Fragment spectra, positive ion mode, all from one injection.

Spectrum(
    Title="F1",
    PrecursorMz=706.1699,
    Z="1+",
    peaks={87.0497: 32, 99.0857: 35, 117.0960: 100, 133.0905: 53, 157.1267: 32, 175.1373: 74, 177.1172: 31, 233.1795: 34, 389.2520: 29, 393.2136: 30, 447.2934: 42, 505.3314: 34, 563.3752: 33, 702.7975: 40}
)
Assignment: The ion is best explained as C33H38BrFNO10+. Observed at 9.7 min.

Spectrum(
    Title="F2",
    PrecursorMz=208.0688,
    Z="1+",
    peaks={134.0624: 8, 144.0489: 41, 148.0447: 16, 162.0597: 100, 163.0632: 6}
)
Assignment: Best formula C7H8F3N3O as [M+H]+; not identified further. Observed at 1.9 min.

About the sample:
Species: Mus musculus
MS platform: impact
Study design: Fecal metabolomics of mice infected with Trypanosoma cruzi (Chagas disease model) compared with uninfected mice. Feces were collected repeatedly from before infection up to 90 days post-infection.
Sample metadata: latitude and longitude as deposited: 32.84 N, 117.26 W; material: feces; method: LC-MS C18 positive ESI, maXis Impact; time: day 21 post-infection; health: Chagas disease (infected); extract: 50% methanol; treatment: Trypanosoma cruzi infection (CL+Luc); infection phase: post
Tags: Chagas, fecal, Trypanosoma cruzi
